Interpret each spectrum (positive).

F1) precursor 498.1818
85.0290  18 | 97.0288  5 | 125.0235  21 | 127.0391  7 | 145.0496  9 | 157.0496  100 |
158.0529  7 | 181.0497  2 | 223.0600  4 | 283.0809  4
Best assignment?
Level 3: related to the [M+NH4]+ ion of Orcinol gentiobioside, Cc1cc(O)cc(OC2OC(COC3OC(CO)C(O)C(O)C3O)C(O)C(O)C2O)c1, with +O2 (+31.9898 Da). 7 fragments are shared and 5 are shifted. Likely C19H28O14, observed as [M+NH4]+. The link is tentative. Retention time: 0.4 min.
Fragment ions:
- 223.0600: C11H11O5+
- 181.0497: C9H9O4+
- 157.0496: C7H9O4+
- 145.0496: C6H9O4+
- 127.0391: C6H7O3+
- 97.0288: C5H5O2+
- 85.0290: C4H5O2+

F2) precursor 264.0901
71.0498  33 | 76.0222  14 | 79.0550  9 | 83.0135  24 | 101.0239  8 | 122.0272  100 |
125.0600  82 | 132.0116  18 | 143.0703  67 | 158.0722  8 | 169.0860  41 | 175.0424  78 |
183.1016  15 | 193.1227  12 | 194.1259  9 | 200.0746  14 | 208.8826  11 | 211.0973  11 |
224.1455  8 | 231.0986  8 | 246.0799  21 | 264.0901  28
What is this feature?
C10H18NO5S+; most likely C10H17NO5S as [M+H]+. No structure assigned. Class: Carboxylic acids and derivatives. (p = 0.96). Retention time: 0.9 min.
Fragment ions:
- 264.0901: precursor
- 246.0799: C10H16NO4S+ (loss of H2O)
- 200.0746: C9H14NO2S+ (loss of CH2O2 + H2O)
- 183.1016: C10H15O3+ (loss of H3NO2S)
- 175.0424: C7H11O3S+ (loss of C3H7NO2)
- 169.0860: C9H13O3+ (loss of CH5NO2S)
- 143.0703: C7H11O3+ (loss of C3H7NO2S)
- 132.0116: C4H6NO2S+ (loss of C6H12O3)
- 125.0600: C7H9O2+ (loss of C3H9NO3S)
- 122.0272: C3H8NO2S+ (loss of C7H10O3)
- 101.0239: C4H5O3+ (loss of C6H13NO2S)
- 83.0135: C4H3O2+ (loss of C6H15NO3S)
- 79.0550: C6H7+ (loss of C4H11NO5S)
- 76.0222: C2H6NS+ (loss of C8H12O5)
- 71.0498: C4H7O+ (loss of C6H11NO4S)

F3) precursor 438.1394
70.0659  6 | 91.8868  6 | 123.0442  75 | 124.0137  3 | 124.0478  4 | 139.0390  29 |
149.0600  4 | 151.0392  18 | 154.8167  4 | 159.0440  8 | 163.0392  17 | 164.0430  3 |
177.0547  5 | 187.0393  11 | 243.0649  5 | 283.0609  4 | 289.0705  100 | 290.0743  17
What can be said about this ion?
C20H24NO10+; most likely C20H20O10 as [M+NH4]+. No structure assigned. (p = 0.97). Retention time: 1.9 min.
Fragment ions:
- 289.0705: C15H13O6+ (loss of C5H11NO4)
- 243.0649: C14H11O4+ (loss of C6H13NO6)
- 187.0393: C11H7O3+
- 177.0547: C10H9O3+
- 163.0392: C9H7O3+
- 159.0440: C10H7O2+
- 151.0392: C8H7O3+
- 139.0390: C7H7O3+
- 123.0442: C7H7O2+

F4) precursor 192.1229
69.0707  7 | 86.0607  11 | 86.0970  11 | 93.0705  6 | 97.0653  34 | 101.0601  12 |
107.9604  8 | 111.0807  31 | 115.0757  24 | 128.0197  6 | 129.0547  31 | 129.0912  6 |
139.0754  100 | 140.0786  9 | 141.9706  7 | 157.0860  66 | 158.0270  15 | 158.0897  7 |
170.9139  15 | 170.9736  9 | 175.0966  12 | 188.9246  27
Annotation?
C8H18NO4+; most likely C8H14O4 as [M+NH4]+. No structure assigned. (p = 0.95). Retention time: 0.5 min.
Fragment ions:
- 175.0966: C8H15O4+ (loss of NH3)
- 157.0860: C8H13O3+ (loss of H2O + NH3)
- 139.0754: C8H11O2+ (loss of 2 H2O + NH3)
- 129.0912: C7H13O2+ (loss of CH5NO2)
- 129.0547: C6H9O3+ (loss of C2H9NO)
- 115.0757: C6H11O2+ (loss of C2H7NO2)
- 111.0807: C7H11O+ (loss of CH7NO3)
- 101.0601: C5H9O2+ (loss of C3H9NO2)
- 97.0653: C6H9O+ (loss of C2H9NO3)
- 93.0705: C7H9+ (loss of CH9NO4)
- 69.0707: C5H9+ (loss of C3H9NO4)

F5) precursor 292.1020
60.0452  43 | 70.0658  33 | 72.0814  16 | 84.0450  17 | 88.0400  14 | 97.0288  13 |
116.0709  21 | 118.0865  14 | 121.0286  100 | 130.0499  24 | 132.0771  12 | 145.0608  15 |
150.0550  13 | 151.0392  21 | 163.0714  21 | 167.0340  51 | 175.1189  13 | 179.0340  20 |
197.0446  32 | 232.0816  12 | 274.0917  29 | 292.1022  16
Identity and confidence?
Ion formula C11H18NO8+; adduct and structure open. (p = 0.96). Retention time: 0.3 min.
Fragment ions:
- 292.1022: precursor
- 274.0917: C11H16NO7+ (loss of H2O)
- 232.0816: C9H14NO6+ (loss of C2H4O2)
- 197.0446: C9H9O5+ (loss of C2H9NO3)
- 179.0340: C9H7O4+ (loss of C2H11NO4)
- 167.0340: C8H7O4+ (loss of C3H11NO4)
- 151.0392: C8H7O3+ (loss of C3H11NO5)
- 150.0550: C8H8NO2+ (loss of C3H10O6)
- 130.0499: C5H8NO3+ (loss of C6H10O5)
- 121.0286: C7H5O2+ (loss of C4H13NO6)
- 118.0865: C5H12NO2+ (loss of C6H6O6)
- 116.0709: C5H10NO2+ (loss of C6H8O6)
- 97.0288: C5H5O2+ (loss of C6H13NO6)
- 88.0400: C3H6NO2+
- 84.0450: C4H6NO+
- 72.0814: C4H10N+
- 70.0658: C4H8N+
- 60.0452: C2H6NO+

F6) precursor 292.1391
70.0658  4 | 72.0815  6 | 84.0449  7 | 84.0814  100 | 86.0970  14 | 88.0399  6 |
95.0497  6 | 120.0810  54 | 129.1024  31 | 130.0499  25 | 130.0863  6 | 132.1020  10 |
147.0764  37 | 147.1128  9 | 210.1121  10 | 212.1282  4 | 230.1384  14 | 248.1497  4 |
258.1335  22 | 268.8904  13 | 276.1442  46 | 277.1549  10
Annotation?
Ion formula C12H22NO7+; adduct and structure open. (p = 0.92). Retention time: 0.4 min.
Fragment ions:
- 248.1497: C11H22NO5+ (loss of CO2)
- 230.1384: C11H20NO4+ (loss of CH2O3)
- 212.1282: C11H18NO3+ (loss of CH4O4)
- 210.1121: C11H16NO3+ (loss of CH6O4)
- 132.1020: C6H14NO2+ (loss of C6H8O5)
- 130.0863: C6H12NO2+ (loss of C6H10O5)
- 130.0499: C5H8NO3+ (loss of C7H14O4)
- 120.0810: C8H10N+ (loss of C4H12O7)
- 95.0497: C6H7O+ (loss of C6H15NO6)
- 88.0399: C3H6NO2+
- 86.0970: C5H12N+
- 84.0814: C5H10N+
- 84.0449: C4H6NO+
- 72.0815: C4H10N+
- 70.0658: C4H8N+

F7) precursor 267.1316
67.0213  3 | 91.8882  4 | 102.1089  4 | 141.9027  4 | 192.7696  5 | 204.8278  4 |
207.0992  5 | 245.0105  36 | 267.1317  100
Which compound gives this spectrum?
No annotation. Retention time: 1.5 min.

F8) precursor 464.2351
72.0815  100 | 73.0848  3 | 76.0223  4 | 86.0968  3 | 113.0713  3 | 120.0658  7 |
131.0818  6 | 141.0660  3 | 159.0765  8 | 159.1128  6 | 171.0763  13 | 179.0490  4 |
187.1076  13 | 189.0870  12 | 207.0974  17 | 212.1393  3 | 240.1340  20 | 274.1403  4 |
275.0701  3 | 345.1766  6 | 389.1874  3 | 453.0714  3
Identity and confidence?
C18H34N5O9+; most likely C18H33N5O9 as [M+H]+. No structure assigned. Class: Polypeptides. (p = 0.94). Retention time: 0.4 min.
Fragment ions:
- 345.1766: C14H25N4O6+ (loss of C4H9NO3)
- 240.1340: C11H18N3O3+
- 207.0974: C7H15N2O5+
- 189.0870: C7H13N2O4+
- 187.1076: C8H15N2O3+
- 179.0490: C13H7O+
- 171.0763: C7H11N2O3+
- 159.1128: C7H15N2O2+
- 159.0765: C6H11N2O3+
- 131.0818: C5H11N2O2+
- 120.0658: C4H10NO3+
- 72.0815: C4H10N+
Candidates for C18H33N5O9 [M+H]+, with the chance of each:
- CC(N)C(=O)NC(CO)C(=O)NC(C(=O)NC(CO)C(=O)NC(C(=O)O)C(C)O)C(C)C (in silico), p=0.12
- none of these, p=0.88

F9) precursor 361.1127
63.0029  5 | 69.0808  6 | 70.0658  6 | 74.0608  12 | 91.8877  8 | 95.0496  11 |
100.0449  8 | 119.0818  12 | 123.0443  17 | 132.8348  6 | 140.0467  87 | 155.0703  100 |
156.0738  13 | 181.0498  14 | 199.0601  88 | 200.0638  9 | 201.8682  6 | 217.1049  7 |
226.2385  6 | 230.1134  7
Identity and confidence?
C15H21O10+; most likely C15H20O10 as [M+H]+. No structure assigned. Class: Tannins. (p = 0.97). Retention time: 1.0 min.
Fragment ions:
- 199.0601: C9H11O5+ (loss of C6H10O5)
- 181.0498: C9H9O4+ (loss of C6H12O6)
- 155.0703: C8H11O3+
- 140.0467: C7H8O3+•
- 123.0443: C7H7O2+
- 95.0496: C6H7O+
Candidates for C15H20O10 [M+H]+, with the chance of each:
- Benzoic acid + 1O, 2MeO, O-Hex, COc1cc(C(=O)OC2OC(CO)C(O)C(O)C2O)cc(OC)c1O, p=0.29
- Glucosyringic acid, COc1cc(C(=O)O)cc(OC)c1OC1OC(CO)C(O)C(O)C1O, p=0.13
- none of these, p=0.58

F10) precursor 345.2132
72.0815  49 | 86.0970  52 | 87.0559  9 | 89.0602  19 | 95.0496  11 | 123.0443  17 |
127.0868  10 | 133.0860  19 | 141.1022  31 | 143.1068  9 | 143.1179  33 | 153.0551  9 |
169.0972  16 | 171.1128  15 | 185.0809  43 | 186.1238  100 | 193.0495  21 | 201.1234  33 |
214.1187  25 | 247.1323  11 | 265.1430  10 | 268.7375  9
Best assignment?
C15H29N4O5+; most likely C15H28N4O5 as [M+H]+. No structure assigned. (p = 0.95). Retention time: 2.2 min.
Fragment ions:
- 247.1323: C13H17N3O2+•
- 214.1187: C9H16N3O3+ (loss of C6H13NO2)
- 201.1234: C9H17N2O3+ (loss of C6H12N2O2)
- 186.1238: C8H16N3O2+ (loss of C7H13NO3)
- 185.0809: C9H13O4+ (loss of C6H16N4O)
- 171.1128: C8H15N2O2+ (loss of C7H14N2O3)
- 169.0972: C8H13N2O2+ (loss of C7H16N2O3)
- 153.0551: C8H9O3+ (loss of C7H20N4O2)
- 143.1179: C7H15N2O+
- 141.1022: C7H13N2O+
- 133.0860: C6H13O3+
- 127.0868: C6H11N2O+
- 123.0443: C7H7O2+
- 95.0496: C6H7O+
- 89.0602: C4H9O2+
- 87.0559: C3H7N2O+
- 86.0970: C5H12N+
- 72.0815: C4H10N+

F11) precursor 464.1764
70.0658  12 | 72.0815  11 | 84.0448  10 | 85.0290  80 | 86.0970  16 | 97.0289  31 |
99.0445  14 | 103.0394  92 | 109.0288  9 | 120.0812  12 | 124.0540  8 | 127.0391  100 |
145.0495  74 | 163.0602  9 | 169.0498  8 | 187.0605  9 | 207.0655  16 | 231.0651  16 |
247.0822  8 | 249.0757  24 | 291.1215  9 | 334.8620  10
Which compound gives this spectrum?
Ion formula C19H30NO12+; adduct and structure open. (p = 1.00). Retention time: 2.2 min.
Fragment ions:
- 249.0757: C13H13O5+
- 247.0822: C10H15O7+
- 231.0651: C13H11O4+
- 207.0655: C11H11O4+
- 187.0605: C8H11O5+
- 169.0498: C8H9O4+
- 163.0602: C6H11O5+
- 145.0495: C6H9O4+
- 127.0391: C6H7O3+
- 109.0288: C6H5O2+
- 103.0394: C4H7O3+
- 99.0445: C5H7O2+
- 97.0289: C5H5O2+
- 85.0290: C4H5O2+

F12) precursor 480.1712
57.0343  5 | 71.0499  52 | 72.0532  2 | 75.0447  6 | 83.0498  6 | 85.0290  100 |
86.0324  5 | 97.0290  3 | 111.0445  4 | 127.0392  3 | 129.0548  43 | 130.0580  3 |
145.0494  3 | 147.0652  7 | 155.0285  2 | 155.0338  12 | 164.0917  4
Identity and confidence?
C19H30NO13+; most likely C19H26O13 as [M+NH4]+. No structure assigned. Class: Organooxygen compounds. (p = 0.99). Retention time: 1.2 min.
Fragment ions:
- 164.0917: C6H14NO4+
- 155.0338: C7H7O4+
- 147.0652: C6H11O4+
- 129.0548: C6H9O3+
- 111.0445: C6H7O2+
- 85.0290: C4H5O2+
- 83.0498: C5H7O+
- 75.0447: C3H7O2+
- 71.0499: C4H7O+
- 57.0343: C3H5O+

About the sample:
Organism or sample type: Homo sapiens
MS platform: Q Exactive
Study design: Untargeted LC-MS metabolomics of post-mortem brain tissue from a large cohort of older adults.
Material: brain tissue
Title: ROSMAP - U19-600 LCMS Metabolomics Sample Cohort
Tags: brain
